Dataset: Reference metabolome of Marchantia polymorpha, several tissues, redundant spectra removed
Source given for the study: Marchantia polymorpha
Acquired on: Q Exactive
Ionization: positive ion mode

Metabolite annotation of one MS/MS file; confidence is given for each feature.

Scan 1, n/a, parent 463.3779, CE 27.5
top [>60%] at m/z 139.075 [C8H11O2+].
high [25-60%] at m/z 127.076 [C7H11O2+], 57.071 [C4H9+], 445.369 [C29H49O3+ loss of H2O], 463.379 [C29H51O4+ precursor], 71.086 [C5H11+].
mid [5-25%] at m/z 69.071 [C5H9+], 81.071 [C6H9+], 95.086 [C7H11+], 83.086 [C6H11+], 85.102 [C6H13+], 125.060 [C7H9O2+], 97.102 [C7H13+], 319.298, 123.081 [C8H11O+], 67.055 [C5H7+], 109.065 [C7H9O+], 55.055 [C4H7+], 76.955, 118.887, 73.054.
Call: Composition C29H51O4+; not identified further.
Structure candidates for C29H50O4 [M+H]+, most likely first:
- CC1=C(C)C(=O)C2(CCC(C)(O)CCCC(C)CCCC(C)CCCC(C)C)OC2(C)C1=O 0.13
- Alpha-Tocospiro A, CC(=O)C1(O)C(C)=C(C)C(=O)C12CCC(C)(CCCC(C)CCCC(C)CCCC(C)C)O2 0.13
- CC1=C(CCC(C)(O)CCCC(C)CCCC(C)CCCC(C)C)C(=O)C2(C)OC2(C)C1=O 0.10
- CC1=C2CCC(C)(CCCC(C)CCCC(C)CCCC(C)C)OC23OC3(C)C(C)(O)C1=O 0.08
- CC1=C(C)C(=O)C2(C)OC(C)(CCCC(C)CCCC(C)CCCC(C)C)CCC2(O)C1=O 0.07
- none of these 0.49

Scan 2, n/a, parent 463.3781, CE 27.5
top [>60%] at m/z 139.076 [C8H11O2+].
high [25-60%] at m/z 127.076 [C7H11O2+], 463.380 [C29H51O4+ precursor], 57.071 [C4H9+], 71.086 [C5H11+], 445.368 [C29H49O3+ loss of H2O], 69.071 [C5H9+].
mid [5-25%] at m/z 83.086 [C6H11+], 81.070 [C6H9+], 125.061 [C7H9O2+], 95.086 [C7H11+], 85.102 [C6H13+], 109.101 [C8H13+], 123.081 [C8H11O+], 177.091 [C11H13O2+], 55.055 [C4H7+], 437.973, 151.076 [C9H11O2+], 119.086 [C9H11+], 182.027, 93.070 [C7H9+], 107.086 [C8H11+], 111.117 [C8H15+].
Call: Composition C29H51O4+; not identified further.
Structure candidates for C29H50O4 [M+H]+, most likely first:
- CC1=C(C)C(=O)C2(CCC(C)(O)CCCC(C)CCCC(C)CCCC(C)C)OC2(C)C1=O 0.13
- Alpha-Tocospiro A, CC(=O)C1(O)C(C)=C(C)C(=O)C12CCC(C)(CCCC(C)CCCC(C)CCCC(C)C)O2 0.13
- CC1=C(CCC(C)(O)CCCC(C)CCCC(C)CCCC(C)C)C(=O)C2(C)OC2(C)C1=O 0.10
- CC1=C2CCC(C)(CCCC(C)CCCC(C)CCCC(C)C)OC23OC3(C)C(C)(O)C1=O 0.08
- CC1=C(C)C(=O)C2(C)OC(C)(CCCC(C)CCCC(C)CCCC(C)C)CCC2(O)C1=O 0.07
- none of these 0.49

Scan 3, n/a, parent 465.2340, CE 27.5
top [>60%] at m/z 86.097 [C5H12N+].
mid [5-25%] at m/z 120.081 [C8H10N+], 159.076 [C6H11N2O3+], 187.072 [C7H11N2O4+], 279.170 [C15H23N2O3+].
low [<5%] at m/z 271.060, 300.155 [C13H22N3O5+], 166.087, 99.056, 88.040, 114.056, 141.066.
Call: Ion C22H33N4O7+, likely [M+H]+ of C22H32N4O7; structure open. Likely class: Polypeptides.

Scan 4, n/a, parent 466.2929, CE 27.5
top [>60%] at m/z 325.274 [C20H37O3+].
high [25-60%] at m/z 412.492, 147.813, 95.086 [C7H11+], 176.937, 151.074, 309.173, 62.061 [C2H8NO+], 121.872, 55.055 [C4H7+], 110.907, 66.924.
Call: Level 3: LPE 17:1 | C22H44NO7P | [M+H]+. The chain is known only by its carbons and double bonds.

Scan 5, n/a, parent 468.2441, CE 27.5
top [>60%] at m/z 103.039 [C4H7O3+], 127.039 [C6H7O3+], 85.029 [C4H5O2+].
high [25-60%] at m/z 127.112 [C8H15O+], 145.050 [C6H9O4+], 163.060 [C6H11O5+], 99.045 [C5H7O2+], 109.102 [C8H13+].
mid [5-25%] at m/z 97.029 [C5H5O2+], 145.122 [C8H17O2+], 109.029 [C6H5O2+], 81.034 [C5H5O+], 70.066, 121.065 [C8H9O+], 217.123 [C14H17O2+], 253.143 [C14H21O4+], 307.101, 235.133 [C14H19O3+], 71.050 [C4H7O+], 69.034 [C4H5O+], 205.071 [C8H13O6+], 109.065 [C7H9O+], 81.070 [C6H9+], 256.825, 93.070 [C7H9+], 407.247, 155.919, 69.071 [C5H9+], 218.976, 67.055 [C5H7+], 91.055 [C7H7+], 97.065 [C6H9O+], 110.032, 88.040.
Call: Ion C20H38NO11+, likely [M+NH4]+ of C20H34O11; structure open.

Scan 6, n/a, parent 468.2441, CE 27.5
top [>60%] at m/z 127.039 [C6H7O3+], 103.039 [C4H7O3+], 85.029 [C4H5O2+], 163.060 [C6H11O5+].
high [25-60%] at m/z 145.049 [C6H9O4+], 99.044 [C5H7O2+], 97.029 [C5H5O2+].
mid [5-25%] at m/z 145.122 [C8H17O2+], 81.034 [C5H5O+], 307.101, 69.034 [C4H5O+], 109.029 [C6H5O2+], 71.050 [C4H7O+], 289.092, 127.112 [C8H15O+], 205.071 [C8H13O6+], 186.076 [C8H12NO4+].
low [<5%] at m/z 187.060 [C8H11O5+], 53.039 [C4H5+], 73.029, 61.029, 271.081.
Call: Ion C20H38NO11+, likely [M+NH4]+ of C20H34O11; structure open.

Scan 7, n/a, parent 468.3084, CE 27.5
top [>60%] at m/z 58.066 [C3H8N+].
mid [5-25%] at m/z 313.273.
low [<5%] at m/z 76.076 [C3H10NO+], 57.071, 98.985, 71.086, 95.086, 109.102.
Call: Composition C22H47NO7P+; not identified further. Likely class: Glycerophospholipids.

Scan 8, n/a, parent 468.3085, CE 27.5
top [>60%] at m/z 104.107 [C5H14NO+], 184.073 [C5H15NO4P+].
high [25-60%] at m/z 86.097 [C5H12N+], 125.000 [C2H6O4P+].
mid [5-25%] at m/z 468.307 [C22H47NO7P+ precursor], 60.082 [C3H10N+], 71.074, 450.297.
low [<5%] at m/z 57.071 [C4H9+], 98.985, 71.086, 285.242.
Call: Fragments are those of a lysophosphatidylcholine. Mass fits LPC 14:0, C22H46NO7P, as [M+H]+. Branching and the place of the chain on the backbone are not determined.

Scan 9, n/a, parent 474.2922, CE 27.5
top [>60%] at m/z 86.097 [C5H12N+].
high [25-60%] at m/z 147.076 [C5H11N2O3+], 260.160, 187.144 [C9H19N2O2+], 130.050 [C5H8NO3+].
mid [5-25%] at m/z 84.045 [C4H6NO+], 215.139 [C10H19N2O3+], 107.050 [C7H7O+], 70.066 [C4H8N+], 101.071 [C4H9N2O+], 74.061 [C3H8NO+], 69.070 [C5H9+], 110.072 [C5H8N3+], 323.138, 142.123 [C8H16NO+], 56.050 [C3H6N+], 72.081 [C4H10N+].
low [<5%] at m/z 474.293 [C21H40N5O7+ precursor], 328.224, 143.118, 58.066, 308.115, 70.069, 84.081, 120.081, 87.100, 102.055, 319.073, 320.875.
Call: Ion C21H40N5O7+, likely [M+H]+ of C21H39N5O7; structure open.

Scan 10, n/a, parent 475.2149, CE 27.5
top [>60%] at m/z 169.122 [C10H17O2+].
mid [5-25%] at m/z 127.039 [C6H7O3+], 123.117 [C9H15+], 85.065 [C5H9O+], 109.102 [C8H13+], 85.029 [C4H5O2+], 99.044 [C5H7O2+], 475.214 [C22H35O11+ precursor], 69.034 [C4H5O+], 103.039 [C4H7O3+], 151.112 [C10H15O+], 81.070 [C6H9+].
low [<5%] at m/z 109.029 [C6H5O2+], 83.050 [C5H7O+], 67.055 [C5H7+], 97.029 [C5H5O2+], 139.112 [C9H15O+], 71.050 [C4H7O+], 121.101 [C9H13+], 113.060 [C6H9O2+], 81.034, 145.050, 57.071, 109.065.
Call: Composition C22H35O11+; not identified further.

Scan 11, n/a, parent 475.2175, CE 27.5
top [>60%] at m/z 127.039 [C6H7O3+], 103.039 [C4H7O3+], 85.029 [C4H5O2+].
high [25-60%] at m/z 145.049 [C6H9O4+], 99.044 [C5H7O2+], 163.060 [C6H11O5+], 93.070 [C7H9+], 151.112 [C10H15O+].
mid [5-25%] at m/z 97.029 [C5H5O2+], 109.029 [C6H5O2+], 105.070 [C8H9+], 69.034 [C4H5O+], 81.071 [C6H9+], 81.034 [C5H5O+], 91.055 [C7H7+], 133.101 [C10H13+], 71.050 [C4H7O+], 307.104 [C12H19O9+], 123.118 [C9H15+].
low [<5%] at m/z 271.080, 169.122 [C10H17O2+], 86.097, 187.060, 61.029, 95.050, 107.086, 109.065, 79.055, 401.852, 471.731, 53.039, 186.076, 145.101, 60.021, 52.032, 91.060.
Call: Composition C22H35O11+; not identified further. Likely class: Saccharolipids.

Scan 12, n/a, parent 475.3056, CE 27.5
top [>60%] at m/z 147.044 [C9H7O2+].
high [25-60%] at m/z 119.049 [C8H7O+].
mid [5-25%] at m/z 475.308 [C28H43O6+ precursor], 91.055 [C7H7+].
Call: Composition C28H43O6+; not identified further. Likely class: Cinnamic acids and derivatives.

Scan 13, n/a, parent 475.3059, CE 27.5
top [>60%] at m/z 147.044 [C9H7O2+].
high [25-60%] at m/z 119.049 [C8H7O+].
mid [5-25%] at m/z 475.308 [C28H43O6+ precursor], 91.055 [C7H7+].
low [<5%] at m/z 65.039.
Call: Composition C28H43O6+; not identified further. Likely class: Cinnamic acids and derivatives.

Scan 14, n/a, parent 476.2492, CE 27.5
top [>60%] at m/z 135.117 [C10H15+].
high [25-60%] at m/z 107.086 [C8H11+].
mid [5-25%] at m/z 93.070 [C7H9+], 91.055 [C7H7+].
low [<5%] at m/z 103.040, 127.039, 105.070, 206.186, 163.060, 86.097, 100.029.
Call: Tentative composition C22H38NO10+.
Structure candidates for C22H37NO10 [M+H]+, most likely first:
- OCC1OC(OC2C(CO)OC(NC3C4CC5CC(C4)CC3C5)C(O)C2O)C(O)C(O)C1O 0.20
- none of these 0.80

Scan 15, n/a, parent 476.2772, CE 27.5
top [>60%] at m/z 335.258.
high [25-60%] at m/z 67.055 [C5H7+], 81.070 [C6H9+], 95.086 [C7H11+], 93.070 [C7H9+].
mid [5-25%] at m/z 79.055 [C6H7+], 57.034 [C3H5O+], 91.055 [C7H7+], 69.071 [C5H9+], 55.055 [C4H7+], 107.086 [C8H11+], 109.102 [C8H13+], 121.101 [C9H13+], 105.070 [C8H9+].
low [<5%] at m/z 119.086 [C9H11+], 135.117 [C10H15+], 83.086, 95.050, 145.101, 131.085, 147.117, 123.117, 304.262, 117.071, 261.222, 320.222.
Call: lysophosphatidylethanolamine; LPE 18:3; C23H42NO7P; [M+H]+. Double-bond position and branching are not determined.

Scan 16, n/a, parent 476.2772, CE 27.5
top [>60%] at m/z 335.258.
high [25-60%] at m/z 62.061 [C2H8NO+], 81.071 [C6H9+], 67.055 [C5H7+], 95.086 [C7H11+], 93.070 [C7H9+].
mid [5-25%] at m/z 79.055 [C6H7+], 91.055 [C7H7+], 98.984 [H4O4P+], 69.071 [C5H9+], 107.086 [C8H11+], 55.055 [C4H7+], 304.264 [C20H34NO+], 121.101 [C9H13+], 119.086 [C9H11+], 131.086 [C10H11+], 133.101 [C10H13+], 476.273 [C23H43NO7P+ precursor], 109.102 [C8H13+], 179.144 [C12H19O+], 155.011 [C3H8O5P+], 261.220, 105.070 [C8H9+], 57.034 [C3H5O+], 123.080 [C8H11O+], 321.243 [C20H33O3+], 216.063 [C5H15NO6P+].
low [<5%] at m/z 145.101 [C11H13+], 301.745, 97.066 [C6H9O+], 322.248, 323.250, 83.086 [C6H11+], 291.790, 239.117, 59.921.
Call: LPE 18:3, C23H42NO7P, [M+H]+; lysophosphatidylethanolamine by its class-specific fragments. Double-bond position and branching are not determined.

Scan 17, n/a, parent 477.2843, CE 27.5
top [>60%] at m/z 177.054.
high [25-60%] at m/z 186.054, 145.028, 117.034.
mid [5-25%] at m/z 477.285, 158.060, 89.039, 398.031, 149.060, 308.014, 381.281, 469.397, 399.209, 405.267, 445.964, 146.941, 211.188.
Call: Unassigned.

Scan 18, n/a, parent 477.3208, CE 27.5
top [>60%] at m/z 177.055 [C10H9O3+].
mid [5-25%] at m/z 145.028 [C9H5O2+], 186.055, 117.034 [C8H5O+], 195.065 [C10H11O4+], 89.039 [C7H5+], 149.060 [C9H9O2+].
low [<5%] at m/z 158.060, 95.086, 135.044.
Call: Composition C28H45O6+; not identified further. Likely class: Cinnamic acids and derivatives.
